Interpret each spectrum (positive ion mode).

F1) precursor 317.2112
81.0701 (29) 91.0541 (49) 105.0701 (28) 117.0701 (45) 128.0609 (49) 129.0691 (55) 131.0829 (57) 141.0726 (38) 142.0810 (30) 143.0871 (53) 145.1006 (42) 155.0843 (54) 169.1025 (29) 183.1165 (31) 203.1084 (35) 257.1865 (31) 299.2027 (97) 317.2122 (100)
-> Ion formula C20H29O3+; adduct and structure open. Observed at 5.1 min.
Peak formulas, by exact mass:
m/z 317.2122 C20H29O3+ precursor
m/z 299.2027 C20H27O2+ loss of H2O
m/z 203.1084 C13H15O2+ loss of C7H14O
m/z 183.1165 C14H15+ loss of C6H14O3
m/z 169.1025 C13H13+ loss of C7H16O3
m/z 145.1006 C11H13+ loss of C9H16O3
m/z 143.0871 C11H11+ loss of C9H18O3
m/z 129.0691 C10H9+ loss of C10H20O3
m/z 117.0701 C9H9+
m/z 105.0701 C8H9+
m/z 91.0541 C7H7+
m/z 81.0701 C6H9+

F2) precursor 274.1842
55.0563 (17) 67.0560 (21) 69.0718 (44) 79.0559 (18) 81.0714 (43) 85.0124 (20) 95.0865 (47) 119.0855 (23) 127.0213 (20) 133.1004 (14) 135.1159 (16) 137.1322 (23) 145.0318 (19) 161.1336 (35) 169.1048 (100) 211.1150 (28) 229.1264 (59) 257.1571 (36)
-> Ion formula C14H28NO2S+; adduct and structure open. Observed at 5.3 min.
Peak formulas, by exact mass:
m/z 257.1571 C14H25O2S+ loss of NH3
m/z 229.1264 C12H21O2S+ loss of C2H7N
m/z 211.1150 C12H19OS+ loss of C2H9NO
m/z 169.1048 C10H17S+ loss of C4H11NO2
m/z 161.1336 C12H17+ loss of C2H11NO2S
m/z 145.0318 C6H9O2S+ loss of C8H19N
m/z 137.1322 C10H17+ loss of C4H11NO2S
m/z 127.0213 C6H7OS+ loss of C8H21NO
m/z 119.0855 C9H11+ loss of C5H17NO2S
m/z 95.0865 C7H11+ loss of C7H17NO2S
m/z 85.0124 C4H5S+ loss of C10H23NO2
m/z 81.0714 C6H9+ loss of C8H19NO2S
m/z 79.0559 C6H7+ loss of C8H21NO2S

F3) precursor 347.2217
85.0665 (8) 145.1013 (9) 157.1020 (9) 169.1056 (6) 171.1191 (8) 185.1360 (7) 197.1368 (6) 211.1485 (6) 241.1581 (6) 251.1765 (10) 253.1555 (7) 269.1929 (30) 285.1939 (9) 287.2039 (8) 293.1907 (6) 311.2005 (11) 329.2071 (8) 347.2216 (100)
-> Ion formula C21H31O4+; adduct and structure open. Observed at 4.8 min.
Peak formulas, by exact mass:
m/z 347.2216 C21H31O4+ precursor
m/z 311.2005 C21H27O2+ loss of 2 H2O
m/z 293.1907 C21H25O+ loss of 3 H2O
m/z 287.2039 C19H27O2+ loss of C2H4O2
m/z 269.1929 C19H25O+ loss of C2H6O3
m/z 241.1581 C17H21O+ loss of C4H10O3
m/z 211.1485 C16H19+ loss of C5H12O4
m/z 171.1191 C13H15+ loss of C8H16O4
m/z 157.1020 C12H13+ loss of C9H18O4
m/z 145.1013 C11H13+
m/z 85.0665 C5H9O+

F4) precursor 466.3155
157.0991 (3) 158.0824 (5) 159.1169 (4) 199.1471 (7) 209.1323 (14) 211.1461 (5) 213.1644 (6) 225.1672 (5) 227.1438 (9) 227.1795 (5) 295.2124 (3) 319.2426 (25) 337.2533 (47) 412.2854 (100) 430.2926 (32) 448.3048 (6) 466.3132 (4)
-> Neutral formula C26H43NO6 ([M+H]+); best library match glycocholic acid, SMILES CC(CCC(=O)NCC(=O)O)C1CCC2C3C(O)CC4CC(O)CCC4(C)C3CC(O)C12C. A positional isomer or stereoisomer could give the same spectrum. Belongs to Lipids and lipid-like molecules > Steroids and steroid derivatives. Observed at 5.2 min.
Peak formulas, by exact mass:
m/z 466.3132 C26H44NO6+ precursor
m/z 448.3048 C26H42NO5+ loss of H2O
m/z 412.2854 C26H38NO3+ loss of 3 H2O
m/z 337.2533 C24H33O+ loss of C2H11NO5
m/z 319.2426 C24H31+ loss of C2H13NO6
m/z 227.1795 C17H23+
m/z 227.1438 C16H19O+
m/z 213.1644 C16H21+
m/z 209.1323 C16H17+
m/z 159.1169 C12H15+
m/z 158.0824 C7H12NO3+

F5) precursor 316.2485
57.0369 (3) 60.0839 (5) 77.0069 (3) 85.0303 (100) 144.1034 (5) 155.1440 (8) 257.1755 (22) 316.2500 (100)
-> CAR 10:0, C17H33NO4, [M+H]+ (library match). The spectrum gives chain length, not branching or attachment site. (acylcarnitine). Observed at 5.3 min.
Peak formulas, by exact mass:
m/z 316.2500 C17H34NO4+ precursor
m/z 257.1755 C14H25O4+ loss of C3H9N
m/z 155.1440 C10H19O+ loss of C7H15NO3
m/z 144.1034 C7H14NO2+ loss of C10H20O2

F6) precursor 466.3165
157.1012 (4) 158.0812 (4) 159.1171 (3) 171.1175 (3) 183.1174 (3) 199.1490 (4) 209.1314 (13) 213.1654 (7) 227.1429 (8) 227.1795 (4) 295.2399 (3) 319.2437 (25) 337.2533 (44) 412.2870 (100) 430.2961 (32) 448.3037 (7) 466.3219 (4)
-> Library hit: glycocholic acid; C26H43NO6; [M+H]+; CC(CCC(=O)NCC(=O)O)C1CCC2C3C(O)CC4CC(O)CCC4(C)C3CC(O)C12C. A positional isomer or stereoisomer could give the same spectrum. (Steroids and steroid derivatives). Observed at 5.3 min.
Peak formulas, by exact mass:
m/z 466.3219 C26H44NO6+ precursor
m/z 430.2961 C26H40NO4+ loss of 2 H2O
m/z 412.2870 C26H38NO3+ loss of 3 H2O
m/z 337.2533 C24H33O+ loss of C2H11NO5
m/z 319.2437 C24H31+ loss of C2H13NO6
m/z 227.1795 C17H23+
m/z 227.1429 C16H19O+
m/z 213.1654 C16H21+
m/z 199.1490 C15H19+
m/z 183.1174 C14H15+
m/z 171.1175 C13H15+
m/z 159.1171 C12H15+
m/z 158.0812 C7H12NO3+
m/z 157.1012 C12H13+

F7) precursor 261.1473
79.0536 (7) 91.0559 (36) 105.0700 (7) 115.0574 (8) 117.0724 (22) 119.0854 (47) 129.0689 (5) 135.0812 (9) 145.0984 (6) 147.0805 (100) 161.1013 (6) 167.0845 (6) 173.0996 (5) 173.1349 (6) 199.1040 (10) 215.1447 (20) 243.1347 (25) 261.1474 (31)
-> Ion formula C16H21O3+; adduct and structure open. Observed at 5.1 min.
Peak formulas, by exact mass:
m/z 261.1474 C16H21O3+ precursor
m/z 215.1447 C15H19O+ loss of CH2O2
m/z 147.0805 C10H11O+ loss of C6H10O2
m/z 135.0812 C9H11O+ loss of C7H10O2
m/z 119.0854 C9H11+ loss of C7H10O3
m/z 105.0700 C8H9+ loss of C8H12O3
m/z 91.0559 C7H7+ loss of C9H14O3
m/z 79.0536 C6H7+ loss of C10H14O3

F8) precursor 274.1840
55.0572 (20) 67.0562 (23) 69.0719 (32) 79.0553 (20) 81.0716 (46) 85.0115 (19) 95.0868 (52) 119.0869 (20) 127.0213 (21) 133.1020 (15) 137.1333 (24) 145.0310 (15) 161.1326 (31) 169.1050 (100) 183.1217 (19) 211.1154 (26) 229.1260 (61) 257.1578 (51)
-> Ion formula C14H28NO2S+; adduct and structure open. Observed at 5.3 min.
Peak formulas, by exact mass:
m/z 257.1578 C14H25O2S+ loss of NH3
m/z 229.1260 C12H21O2S+ loss of C2H7N
m/z 211.1154 C12H19OS+ loss of C2H9NO
m/z 183.1217 C11H19S+ loss of C3H9NO2
m/z 169.1050 C10H17S+ loss of C4H11NO2
m/z 161.1326 C12H17+ loss of C2H11NO2S
m/z 137.1333 C10H17+ loss of C4H11NO2S
m/z 133.1020 C10H13+ loss of C4H15NO2S
m/z 127.0213 C6H7OS+ loss of C8H21NO
m/z 119.0869 C9H11+ loss of C5H17NO2S
m/z 95.0868 C7H11+ loss of C7H17NO2S
m/z 85.0115 C4H5S+ loss of C10H23NO2
m/z 81.0716 C6H9+ loss of C8H19NO2S
m/z 79.0553 C6H7+ loss of C8H21NO2S

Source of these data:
Sample origin: Homo sapiens
Acquired on: Q-Tof Premier
Study design: Serum metabolomics of human samples analysed by LC-MS on a Q-Tof Premier.
Method: Q-Tof Premier
Material: serum
Project: serum metabolomics
Tags: serum, metabolomics
Accession: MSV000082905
